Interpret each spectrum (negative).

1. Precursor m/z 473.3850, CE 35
major (> 50 %) at m/z 59.0135 [C2H3O2-].
Result: Ion formula C27H53O6-; adduct and structure open. Confidence 0.99. Observed at 1.1 min.

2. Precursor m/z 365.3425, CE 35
major (> 50 %) at m/z 365.3416 [C24H45O2- (precursor)].
moderate (15–50 %) at m/z 283.2635 [C18H35O2-].
minor (≤ 15 %) at m/z 59.0135 [C2H3O2-] 96.9598 142.1297 284.2666 297.9301 337.2323.
Result: Likely formula C24H46O2 ([M-H]-, ion C24H45O2-). Confidence 0.97. Observed at 1.1 min.

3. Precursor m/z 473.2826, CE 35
major (> 50 %) at m/z 473.2813 [C28H42O4P- (precursor)].
moderate (15–50 %) at m/z 205.1593 [C14H21O-].
minor (≤ 15 %) at m/z 78.9589 206.1627 267.1149 [C14H20O3P-] 457.2508 [C27H38O4P-] 458.2572.
Result: Likely formula C28H43O4P ([M-H]-, ion C28H42O4P-). Confidence 0.97. Observed at 0.9 min.
Ranked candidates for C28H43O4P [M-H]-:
- bis(2,4-ditert-butylphenyl) hydrogen phosphate, CC(C)(C)c1ccc(OP(=O)(O)Oc2ccc(C(C)(C)C)cc2C(C)(C)C)c(C(C)(C)C)c1 44%
- bis(3,5-ditert-butyl-4-hydroxyphenyl)phosphinic acid, CC(C)(C)c1cc(P(=O)(O)c2cc(C(C)(C)C)c(O)c(C(C)(C)C)c2)cc(C(C)(C)C)c1O 11%
- bis(3,5-ditert-butylphenyl) hydrogen phosphate, CC(C)(C)c1cc(OP(=O)(O)Oc2cc(C(C)(C)C)cc(C(C)(C)C)c2)cc(C(C)(C)C)c1 4%
- other 41%

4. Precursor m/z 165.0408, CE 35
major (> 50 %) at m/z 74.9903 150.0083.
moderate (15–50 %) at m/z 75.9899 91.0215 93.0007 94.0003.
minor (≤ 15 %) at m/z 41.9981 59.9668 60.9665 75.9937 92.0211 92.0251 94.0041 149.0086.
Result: Not annotated. Observed at 1.0 min.

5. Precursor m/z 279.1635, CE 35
major (> 50 %) at m/z 96.9598 [HO4S-].
moderate (15–50 %) at m/z 279.1628 [C13H27O4S- (precursor)].
minor (≤ 15 %) at m/z 79.9571.
Result: Likely formula C13H28O4S ([M-H]-, ion C13H27O4S-). Confidence 0.92. Observed at 1.0 min.
Ranked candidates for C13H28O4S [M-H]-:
- tridecyl hydrogen sulfate, CCCCCCCCCCCCCOS(=O)(=O)O 19%
- 2-methyldodecyl hydrogen sulfate, CCCCCCCCCCC(C)COS(=O)(=O)O 3%
- other 78%

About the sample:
Organism: Homo sapiens
MS platform: Thermo Orbitrap Fusion Lumos Tribrid
Preparation in this study: Metabolomics by HILIC and reversed-phase LC-MS on Orbitrap Fusion Lumos, positive and negative ionization modes.
Health: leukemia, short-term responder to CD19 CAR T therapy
Treatment: rapamycin (mTOR inhibitor)
Material: CAR-T cells
Method: HILIC negative mode
Run details: outcome: Short term responders
Data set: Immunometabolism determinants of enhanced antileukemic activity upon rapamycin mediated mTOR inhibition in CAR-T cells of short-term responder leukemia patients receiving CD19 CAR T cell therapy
